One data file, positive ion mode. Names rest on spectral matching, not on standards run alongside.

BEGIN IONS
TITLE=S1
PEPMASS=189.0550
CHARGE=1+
189.0553 79 C11H9O3+ precursor
172.0480 34
171.0446 222 C11H7O2+ loss of H2O
161.0604 53 C10H9O2+ loss of CO
155.0609 96
146.0687 161
145.0653 999 C10H9O+ loss of CO2
143.0498 52 C10H7O+ loss of CH2O2
118.0739 74
117.0705 564 C9H9+ loss of C2O3
116.0575 20
115.0548 144 C9H7+ loss of C2H2O3
104.0583 20
103.0550 164 C8H7+ loss of C3H2O3
91.0551 25
END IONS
The ion is C11H9O3+. Estimated probability 1.00. tR 9.2 min.

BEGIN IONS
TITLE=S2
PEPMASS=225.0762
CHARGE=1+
190.0584 34
189.0553 170 C11H9O3+ loss of 2 H2O
179.0711 110 C10H11O3+ loss of CH2O2
171.0446 55 C11H7O2+ loss of 3 H2O
161.0601 59 C10H9O2+ loss of CH2O2 + H2O
155.0609 32
146.0688 81
145.0654 567 C10H9O+ loss of CH4O4
143.0494 25
118.0740 48
117.0706 301 C9H9+
115.0550 51 C9H7+
103.0549 40 C8H7+
97.0657 20
92.0584 103
91.0550 999 C7H7+
END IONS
C11H13O5+; most likely C11H12O5 as [M+H]+. No structure assigned. Estimated probability 0.99. tR 9.2 min.
Chance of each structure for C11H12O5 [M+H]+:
- 2-Benzyl-2-hydroxybutanedioic acid, O=C(O)CC(O)(Cc1ccccc1)C(=O)O, p=0.11
- other, p=0.89

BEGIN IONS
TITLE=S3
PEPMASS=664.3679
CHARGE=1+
664.3714 69 C31H50N7O9+ precursor
484.2975 116
483.2946 441 C22H39N6O6+
466.2678 71 C22H36N5O6+
455.2997 64
394.2352 40 C20H32N3O5+
384.2263 31
371.2132 63
370.2100 412
342.2152 37
325.1880 34
285.1570 32
272.1441 42
271.1410 369
243.1461 121 C10H19N4O3+
226.1196 88 C10H16N3O3+
213.1605 37
185.1657 71 C10H21N2O+
173.0761 44
172.0723 999 C6H10N3O3+
171.1497 31
169.0978 35
155.0457 267 C6H7N2O3+
144.0775 60 C5H10N3O2+
127.0509 250 C5H7N2O2+
87.0560 43 C3H7N2O+
86.0973 282 C5H12N+
72.0817 673 C4H10N+
END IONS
C31H50N7O9+; most likely C31H49N7O9 as [M+H]+. No structure assigned. Estimated probability 0.98. tR 9.2 min.

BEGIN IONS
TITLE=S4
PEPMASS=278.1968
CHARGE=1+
261.0669 499
233.0717 170
207.1385 97 C13H19O2+ loss of H9NO3
190.1165 151
189.1129 999 C9H17O4+ loss of C4H11NO
171.1018 101
161.1332 62 C12H17+
149.0239 456
147.1178 50 C11H15+
132.0532 126
131.0499 101 C9H7O+
126.1000 58
125.0967 412 C8H13O+
120.0815 59
107.0864 111 C8H11+
105.0705 52 C8H9+
97.1020 378 C7H13+
95.0862 49 C7H11+
93.0708 60 C7H9+
91.0551 49 C7H7+
86.0974 94
83.0864 168 C6H11+
81.0707 105 C6H9+
79.0551 66 C6H7+
70.0661 89
69.0705 54 C5H9+
67.0552 76 C5H7+
55.0552 107 C4H7+
END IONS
C13H28NO5+; most likely C13H24O5 as [M+NH4]+. No structure assigned. Estimated probability 0.95. tR 9.2 min.
Chance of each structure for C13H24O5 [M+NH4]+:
- 9-(4-hydroxybutoxy)-9-oxononanoic acid, O=C(O)CCCCCCCC(=O)OCCCCO, p=0.17
- 9-(2-hydroxybutoxy)-9-oxononanoic acid, CCC(O)COC(=O)CCCCCCCC(=O)O, p=0.12
- other, p=0.71

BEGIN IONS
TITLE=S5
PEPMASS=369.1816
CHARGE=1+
369.1863 370 C21H25N2O4+ precursor
264.1437 104
263.1400 578 C14H19N2O3+
263.0993 24
207.0661 50 C11H11O4+
189.0552 69 C11H9O3+
180.0746 50
179.0711 224 C10H11O3+
171.0446 101 C11H7O2+
162.0648 27
161.0604 112 C10H9O2+
145.0659 127 C10H9O+
145.0509 28
127.0397 123 C6H7O3+
120.0814 171 C8H10N+
117.0701 54 C9H9+
116.0713 194 C5H10NO2+
109.0293 25
108.0531 54
107.0499 762 C7H7O+
97.0293 93 C5H5O2+
92.0582 74
91.0551 543 C7H7+
85.0293 192 C4H5O2+
81.0343 25
71.0694 51
70.0660 999 C4H8N+
69.0344 153 C4H5O+
END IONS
C21H25N2O4+; most likely C21H24N2O4 as [M+H]+. No structure assigned. Estimated probability 0.96. tR 9.3 min.

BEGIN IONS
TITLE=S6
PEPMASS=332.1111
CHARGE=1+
332.1122 999 C15H19NNaO6+ precursor
315.1968 43
301.1008 20
300.0967 81
287.2009 51
286.1062 93 C14H17NNaO4+ loss of CH2O2
286.0786 32
272.1007 16
269.1907 19
212.0794 39
211.0744 20 C12H12NaO2+
171.0448 196 C11H7O2+
167.0709 52 C9H11O3+
161.0606 115 C10H9O2+
145.0646 18 C10H9O+
137.0605 73 C8H9O2+
127.0391 19 C6H7O3+
126.0531 230 C4H9NNaO2+
117.0705 37 C9H9+
109.0269 37 C4H6NaO2+
107.0497 63 C7H7O+
105.0706 16 C8H9+
98.9847 40
97.0291 47 C5H5O2+
91.0548 67 C7H7+
85.0290 43 C4H5O2+
81.0706 17 C6H9+
69.0341 43 C4H5O+
END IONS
C15H19NNaO6+; most likely C15H19NO6 as [M+Na]+. No structure assigned. This ion alone may not settle the call. Estimated probability 0.91. tR 9.3 min.

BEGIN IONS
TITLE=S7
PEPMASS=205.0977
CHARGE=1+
205.0995 26 C11H13N2O2+ precursor
189.0747 175
188.0713 999 C11H10NO2+ loss of NH3
170.0606 52 C11H8NO+ loss of H2O + NH3
160.0762 28 C10H10NO+ loss of CH3NO
159.0923 97 C10H11N2+ loss of CH2O2
147.0641 117
146.0606 904 C9H8NO+ loss of C2H5NO
145.0850 23
144.0813 183 C10H10N+ loss of CH3NO2
143.0738 30
142.0656 21 C10H8N+ loss of CH5NO2
132.0814 90 C9H10N+ loss of C2H3NO2
130.0656 20 C9H8N+ loss of C2H5NO2
119.0691 26
118.0658 229 C8H8N+ loss of C3H5NO2
END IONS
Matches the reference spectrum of Tryptophan. Formula C11H12N2O2, ion [M+H]+, structure NC(Cc1c[nH]c2ccccc12)C(=O)O. The isomer O=C(O)CNCc1c[nH]c2ccccc12 fits about as well. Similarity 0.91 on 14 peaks. tR 9.3 min.

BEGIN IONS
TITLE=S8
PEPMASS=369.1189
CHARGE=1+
333.0974 28
263.1400 76
263.0948 26
231.0652 27
225.0765 32
207.0658 106 C11H11O4+
189.0554 158 C11H9O3+
180.0744 70
179.0710 475 C10H11O3+
171.0446 188 C11H7O2+
161.0603 200 C10H9O2+
146.0688 32
145.0653 228 C10H9O+
145.0502 54 C6H9O4+
127.0396 237 C6H7O3+
120.0814 48
117.0705 114 C9H9+
116.0712 58
107.0499 86 C7H7O+
103.0399 27
97.0292 182 C5H5O2+
92.0583 76
91.0550 999 C7H7+
87.0085 47 C3H3O3+
85.0292 315 C4H5O2+
81.0344 39
70.0660 60
69.0344 229 C4H5O+
END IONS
The ion is C17H21O9+. Estimated probability 0.99. tR 9.3 min.

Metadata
Organism: Cyrtopodium glutiniferum
Instrument: Q Exactive Plus
Preparation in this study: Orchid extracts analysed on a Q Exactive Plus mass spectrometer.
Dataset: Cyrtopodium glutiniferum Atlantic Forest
